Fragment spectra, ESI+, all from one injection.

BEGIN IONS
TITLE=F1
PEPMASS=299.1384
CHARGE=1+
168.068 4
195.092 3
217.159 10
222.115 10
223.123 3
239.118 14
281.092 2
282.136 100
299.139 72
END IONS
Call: Tentative composition C17H19N2O3+. Estimated probability 0.79. Retention 13.3 min.
Possible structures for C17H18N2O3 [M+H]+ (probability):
- CCOc1ccc(-c2cc3ccc(C)cn3c2)cc1[NH+]([O-])O: 0.11
- C=C(C)C=Cc1cccc2c(CC(=NO)C(=O)OC)c[nH]c12: 0.07
- CC1(C)C=C(c2c3cccc4c3n([n+]2[O-])CCC4)OC(=O)C1: 0.04
- none of these: 0.78
Peaks:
- 299.139 C17H19N2O3+ precursor
- 282.136 C17H18N2O2+•
- 239.118 C15H15N2O+ (loss of C2H4O2)

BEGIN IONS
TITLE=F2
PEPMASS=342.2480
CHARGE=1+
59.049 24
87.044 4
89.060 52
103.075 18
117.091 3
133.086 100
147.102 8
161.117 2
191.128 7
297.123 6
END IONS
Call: Likely formula C15H32O7 ([M+NH4]+, ion C15H36NO7+). Class: Organooxygen compounds. Estimated probability 0.90. Retention 13.6 min.
Possible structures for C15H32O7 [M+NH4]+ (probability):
- CC(CO)OCC(C)OCC(C)OCCOCCOCCO (in silico): 0.06
- CC(O)COC(C)COC(C)COCCOCCOCCO (in silico): 0.06
- CCOCCOCCOCCOCCOCCOCCOC: 0.06
- none of these: 0.82
Peaks:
- 147.102 C7H15O3+
- 133.086 C6H13O3+
- 103.075 C5H11O2+
- 89.060 C4H9O2+
- 59.049 C3H7O+

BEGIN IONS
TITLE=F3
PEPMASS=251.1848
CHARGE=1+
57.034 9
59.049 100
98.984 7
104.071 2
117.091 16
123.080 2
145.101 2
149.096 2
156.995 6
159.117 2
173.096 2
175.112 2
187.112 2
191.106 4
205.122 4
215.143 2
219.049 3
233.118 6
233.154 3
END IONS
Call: Likely formula C12H26O5 ([M+H]+, ion C12H27O5+). Class: Organooxygen compounds. Estimated probability 0.93. Retention 13.6 min.
Possible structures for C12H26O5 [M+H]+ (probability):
- Tetrapropylene glycol, CC(O)COC(C)COC(C)COC(C)CO: 0.54
- CC(O)COCC(C)OC(C)COCC(C)O: 0.07
- 1-[2-[2-(2-hydroxypropoxy)propoxy]propoxy]propan-2-ol, CC(O)COCC(C)OCC(C)OCC(C)O: 0.06
- 3-[3-[3-(3-hydroxypropoxy)propoxy]propoxy]propan-1-ol, OCCCOCCCOCCCOCCCO: 0.04
- none of these: 0.29
Peaks:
- 117.091 C6H13O2+
- 59.049 C3H7O+
- 57.034 C3H5O+

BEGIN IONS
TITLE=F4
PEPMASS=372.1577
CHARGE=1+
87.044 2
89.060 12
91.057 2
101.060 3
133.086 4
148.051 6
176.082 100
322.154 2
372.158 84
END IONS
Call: [M+H]+ of C19H22ClN5O: Trazodone, O=c1n(CCCN2CCN(c3cccc(Cl)c3)CC2)nc2ccccn12. Class: Diazinanes. Estimated probability 0.92. Retention 13.6 min.
Possible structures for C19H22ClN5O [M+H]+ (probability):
- Trazodone, O=c1n(CCCN2CCN(c3cccc(Cl)c3)CC2)nc2ccccn12: 0.92
- none of these: 0.08
Peaks:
- 372.158 C19H23ClN5O+ precursor
- 176.082 C9H10N3O+ (piece *CCCn1nc2ccccn2c1=O)
- 148.051 C7H6N3O+ (piece *Cn1nc2ccccn2c1=O)

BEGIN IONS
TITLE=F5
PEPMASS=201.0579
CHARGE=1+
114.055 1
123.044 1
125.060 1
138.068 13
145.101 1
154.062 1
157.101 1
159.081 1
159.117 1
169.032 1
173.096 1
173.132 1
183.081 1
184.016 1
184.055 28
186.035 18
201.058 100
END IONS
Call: Likely formula C9H12O3S ([M+H]+, ion C9H13O3S+). Estimated probability 0.97. Retention 13.8 min.
Peaks:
- 201.058 C9H13O3S+ precursor
- 186.035 C8H10O3S+•
- 184.055 C9H12O2S+•
- 169.032 C8H9O2S+ (loss of CH4O)
- 138.068 C8H10O2+•

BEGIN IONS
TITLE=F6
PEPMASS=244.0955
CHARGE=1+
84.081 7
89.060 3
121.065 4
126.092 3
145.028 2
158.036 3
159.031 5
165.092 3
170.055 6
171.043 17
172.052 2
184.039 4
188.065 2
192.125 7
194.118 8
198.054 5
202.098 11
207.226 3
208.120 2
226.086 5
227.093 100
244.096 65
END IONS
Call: Likely formula C9H14ClN5O ([M+H]+, ion C9H15ClN5O+). Estimated probability 0.96. Retention 14.1 min.
Possible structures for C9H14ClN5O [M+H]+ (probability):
- N=c1nc(N2CCCCC2)c(Cl)c(N)n1O (in silico): 0.14
- none of these: 0.86
Peaks:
- 244.096 C9H15ClN5O+ precursor
- 227.093 C9H14ClN5+•
- 226.086 C9H13ClN5+ (loss of H2O)
- 198.054 C7H9ClN5+ (loss of C2H6O)
- 192.125 C9H14N5+ (loss of HClO)
- 184.039 C6H7ClN5+ (loss of C3H8O)
- 171.043 C6H8ClN4+ (loss of C3H7NO)
- 84.081 C5H10N+

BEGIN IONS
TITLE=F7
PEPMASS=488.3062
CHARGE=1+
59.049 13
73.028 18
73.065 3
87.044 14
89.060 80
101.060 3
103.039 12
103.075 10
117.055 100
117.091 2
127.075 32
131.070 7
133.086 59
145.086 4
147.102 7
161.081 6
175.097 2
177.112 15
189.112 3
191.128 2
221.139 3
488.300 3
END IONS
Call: Likely formula C21H42O11 ([M+NH4]+, ion C21H46NO11+). Class: Carboxylic acids and derivatives. Estimated probability 0.95. Retention 14.1 min.
Possible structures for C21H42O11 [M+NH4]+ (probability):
- CCOCCOCCOCCOCCOCCOCCOCCOCCOCC(=O)OC: 0.40
- CCOC(=O)CCOCCOCCOCCOCCOCCOCCOCCOCCO: 0.25
- none of these: 0.35
Peaks:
- 177.112 C8H17O4+
- 161.081 C7H13O4+
- 147.102 C7H15O3+
- 145.086 C7H13O3+
- 133.086 C6H13O3+
- 131.070 C6H11O3+
- 127.075 C7H11O2+
- 117.055 C5H9O3+
- 103.075 C5H11O2+
- 103.039 C4H7O3+
- 89.060 C4H9O2+
- 87.044 C4H7O2+
- 73.028 C3H5O2+
- 59.049 C3H7O+

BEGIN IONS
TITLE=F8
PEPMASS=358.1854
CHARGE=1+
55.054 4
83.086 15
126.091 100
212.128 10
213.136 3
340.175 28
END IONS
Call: Formula only (level 4): ion C17H28NO7+; adduct uncertain. Retention 14.2 min.
Peaks:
- 340.175 C17H26NO6+ (loss of H2O)
- 212.128 C11H18NO3+
- 126.091 C7H12NO+
- 83.086 C6H11+
- 55.054 C4H7+

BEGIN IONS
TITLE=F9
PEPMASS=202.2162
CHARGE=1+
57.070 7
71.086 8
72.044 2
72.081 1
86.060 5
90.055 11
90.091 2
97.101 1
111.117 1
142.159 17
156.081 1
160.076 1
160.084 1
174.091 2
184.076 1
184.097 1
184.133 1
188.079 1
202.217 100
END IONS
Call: Likely formula C12H27NO ([M+H]+, ion C12H28NO+). Estimated probability 0.92. Retention 14.2 min.
Peaks:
- 202.217 C12H28NO+ precursor
- 142.159 C9H20N+ (loss of C3H8O)
- 111.117 C8H15+ (loss of C4H13NO)
- 90.091 C4H12NO+
- 72.081 C4H10N+
- 71.086 C5H11+
- 57.070 C4H9+

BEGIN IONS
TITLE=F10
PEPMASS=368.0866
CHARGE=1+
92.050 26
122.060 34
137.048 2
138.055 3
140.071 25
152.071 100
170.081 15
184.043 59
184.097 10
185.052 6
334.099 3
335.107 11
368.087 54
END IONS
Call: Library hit: Pantoprazole sulfide; C16H15F2N3O3S; [M+H]+; COc1ccnc(CSc2nc3cc(OC(F)F)ccc3[nH]2)c1OC. Regioisomers cannot be ruled out by MS2. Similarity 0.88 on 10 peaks. Retention 14.6 min.
Peaks:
- 368.087 C16H16F2N3O3S+ precursor
- 335.107 C16H15F2N3O3+•
- 334.099 C16H14F2N3O3+ (loss of H2S)
- 152.071 C8H10NO2+ (piece *Cc1nccc(OC)c1OC)
- 122.060 C7H8NO+

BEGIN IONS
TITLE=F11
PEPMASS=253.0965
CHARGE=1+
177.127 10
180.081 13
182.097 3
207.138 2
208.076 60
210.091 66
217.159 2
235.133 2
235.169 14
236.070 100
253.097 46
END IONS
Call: Likely formula C15H12N2O2 ([M+H]+, ion C15H13N2O2+). Class: Benzazepines. Estimated probability 0.99. Retention 14.8 min.
Peaks:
- 253.097 C15H13N2O2+ precursor
- 236.070 C15H10NO2+ (loss of NH3)
- 210.091 C14H12NO+ (loss of HNCO)
- 208.076 C14H10NO+ (loss of CH3NO)
- 180.081 C13H10N+ (loss of C2H3NO2)

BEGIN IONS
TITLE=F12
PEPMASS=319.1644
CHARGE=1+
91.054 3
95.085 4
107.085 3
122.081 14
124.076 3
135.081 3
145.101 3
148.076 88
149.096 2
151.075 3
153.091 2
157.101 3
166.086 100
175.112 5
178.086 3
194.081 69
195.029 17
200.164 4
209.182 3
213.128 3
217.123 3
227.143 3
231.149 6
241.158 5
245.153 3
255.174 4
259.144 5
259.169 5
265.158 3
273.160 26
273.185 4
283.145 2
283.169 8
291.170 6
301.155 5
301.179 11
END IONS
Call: Likely formula C17H22N2O4 ([M+H]+, ion C17H23N2O4+). Estimated probability 0.91. Retention 14.9 min.
Peaks:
- 301.155 C17H21N2O3+ (loss of H2O)
- 291.170 C16H23N2O3+ (loss of CO)
- 273.160 C16H21N2O2+ (loss of CH2O2)
- 259.144 C15H19N2O2+ (loss of C2H4O2)
- 231.149 C14H19N2O+ (loss of C3H4O3)
- 194.081 C10H12NO3+
- 175.112 C12H15O+
- 166.086 C9H12NO2+
- 148.076 C9H10NO+
- 122.081 C4H12NO3+

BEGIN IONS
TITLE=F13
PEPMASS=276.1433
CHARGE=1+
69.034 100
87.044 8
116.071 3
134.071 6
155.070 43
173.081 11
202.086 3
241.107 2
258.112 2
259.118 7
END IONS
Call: Likely formula C12H18O6 ([M+NH4]+, ion C12H22NO6+). Estimated probability 0.98. Retention 14.9 min.
Possible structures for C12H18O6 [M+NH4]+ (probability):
- 3,8,12-trimethyl-1,5,9-trioxacyclododecane-2,6,10-trione, CC1CC(=O)OCC(C)C(=O)OC(C)CC(=O)O1: 0.10
- C=C(C)C(=O)OCC(O)C(O)COC(=O)C(=C)C: 0.08
- 4,8,12-trimethyl-1,5,9-trioxacyclododecane-2,6,10-trione, CC1CC(=O)OC(C)CC(=O)OC(C)CC(=O)O1: 0.08
- CC=CC(=O)OCC(O)C(O)COC(=O)C=CC: 0.07
- 3-[3-[(Z)-but-2-enoyl]oxybutanoyloxy]butanoic acid, CC=CC(=O)OC(C)CC(=O)OC(C)CC(=O)O: 0.05
- none of these: 0.62
Peaks:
- 259.118 C12H19O6+ (loss of NH3)
- 173.081 C8H13O4+
- 155.070 C8H11O3+
- 87.044 C4H7O2+
- 69.034 C4H5O+

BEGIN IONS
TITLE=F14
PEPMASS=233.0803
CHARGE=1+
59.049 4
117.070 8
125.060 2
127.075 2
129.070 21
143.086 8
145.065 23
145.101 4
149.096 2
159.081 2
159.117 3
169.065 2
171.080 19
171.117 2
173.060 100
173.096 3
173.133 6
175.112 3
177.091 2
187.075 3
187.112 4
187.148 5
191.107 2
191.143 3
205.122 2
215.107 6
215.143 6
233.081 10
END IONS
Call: Ion formula C13H13O4+; adduct and structure open. Estimated probability 0.96. Retention 14.9 min.
Peaks:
- 233.081 C13H13O4+ precursor
- 173.060 C11H9O2+ (loss of C2H4O2)
- 171.080 C12H11O+ (loss of CH2O3)
- 145.065 C10H9O+ (loss of C3H4O3)
- 143.086 C11H11+ (loss of C2H2O4)
- 129.070 C10H9+
- 117.070 C9H9+
- 59.049 C3H7O+

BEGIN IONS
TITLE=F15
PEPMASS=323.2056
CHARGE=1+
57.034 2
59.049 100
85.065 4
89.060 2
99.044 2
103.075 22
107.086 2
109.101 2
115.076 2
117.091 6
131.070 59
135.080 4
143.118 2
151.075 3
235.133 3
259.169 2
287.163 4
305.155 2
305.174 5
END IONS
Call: Likely formula C15H30O7 ([M+H]+, ion C15H31O7+). Class: Organooxygen compounds. Estimated probability 0.95. Retention 15.2 min.
Possible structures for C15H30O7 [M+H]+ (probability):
- CC(O)COC(C)COC(C)COC(C)COC(C)C(=O)O (in silico): 0.16
- CC(O)COC(C)COC(C)COC(C)COCCC(=O)O: 0.03
- none of these: 0.81
Peaks:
- 131.070 C6H11O3+
- 117.091 C6H13O2+
- 103.075 C5H11O2+
- 85.065 C5H9O+
- 59.049 C3H7O+

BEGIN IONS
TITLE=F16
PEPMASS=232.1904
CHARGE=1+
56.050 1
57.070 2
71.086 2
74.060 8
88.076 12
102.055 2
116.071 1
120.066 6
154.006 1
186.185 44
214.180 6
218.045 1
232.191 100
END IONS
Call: Likely formula C12H25NO3 ([M+H]+, ion C12H26NO3+). Class: Carboxylic acids and derivatives. Estimated probability 0.99. Retention 15.2 min.
Possible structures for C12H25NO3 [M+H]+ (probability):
- CCCCCCCCN(CCO)CC(=O)O (in silico): 0.15
- none of these: 0.85
Peaks:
- 232.191 C12H26NO3+ precursor
- 214.180 C12H24NO2+ (loss of H2O)
- 186.185 C11H24NO+ (loss of CH2O2)
- 120.066 C4H10NO3+
- 102.055 C4H8NO2+
- 88.076 C4H10NO+
- 74.060 C3H8NO+
- 71.086 C5H11+

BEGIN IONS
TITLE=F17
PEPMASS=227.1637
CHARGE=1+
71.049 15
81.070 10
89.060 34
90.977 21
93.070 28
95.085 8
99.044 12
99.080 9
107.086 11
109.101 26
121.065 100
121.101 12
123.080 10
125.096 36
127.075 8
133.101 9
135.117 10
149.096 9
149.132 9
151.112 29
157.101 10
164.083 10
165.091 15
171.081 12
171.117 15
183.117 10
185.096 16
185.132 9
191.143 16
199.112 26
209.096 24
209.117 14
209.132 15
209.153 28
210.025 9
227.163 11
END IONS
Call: Ion formula C13H23O3+; adduct and structure open. Estimated probability 0.97. Retention 15.4 min.
Peaks:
- 227.163 C13H23O3+ precursor
- 209.153 C13H21O2+ (loss of H2O)
- 191.143 C13H19O+ (loss of 2 H2O)
- 165.091 C10H13O2+ (loss of C3H10O)
- 157.101 C12H13+ (loss of CH10O3)
- 151.112 C10H15O+ (loss of C3H8O2)
- 149.132 C11H17+ (loss of C2H6O3)
- 149.096 C10H13O+ (loss of C3H10O2)
- 135.117 C10H15+ (loss of C3H8O3)
- 133.101 C10H13+ (loss of C3H10O3)
- 127.075 C7H11O2+
- 125.096 C8H13O+
- 123.080 C8H11O+
- 121.101 C9H13+
- 121.065 C8H9O+
- 109.101 C8H13+
- 107.086 C8H11+
- 99.080 C6H11O+
- 99.044 C5H7O2+
- 95.085 C7H11+
- 93.070 C7H9+
- 81.070 C6H9+
- 71.049 C4H7O+

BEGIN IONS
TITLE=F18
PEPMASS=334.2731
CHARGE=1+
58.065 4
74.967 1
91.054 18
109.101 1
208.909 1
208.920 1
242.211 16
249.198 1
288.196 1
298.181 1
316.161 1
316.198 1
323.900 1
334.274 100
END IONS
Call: Likely formula C21H36NO2 ([M]+, ion C21H36NO2+). Class: Benzene and substituted derivatives. Estimated probability 0.97. Retention 15.6 min.
Possible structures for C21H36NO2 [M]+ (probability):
- C[N+](C)(CCCCCCCCCCCC(=O)O)Cc1ccccc1 (in silico): 0.20
- none of these: 0.80
Peaks:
- 334.274 C21H36NO2+ precursor
- 242.211 C14H28NO2+ (loss of C7H8)
- 91.054 C7H7+
- 58.065 C3H8N+

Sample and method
Instrument: Q Exactive HF
Setting: river, Luxembourg monitoring
Material: river surface water
Extract: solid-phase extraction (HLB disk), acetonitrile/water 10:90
Method: LC-HRMS Q Exactive HF, positive mode
Study: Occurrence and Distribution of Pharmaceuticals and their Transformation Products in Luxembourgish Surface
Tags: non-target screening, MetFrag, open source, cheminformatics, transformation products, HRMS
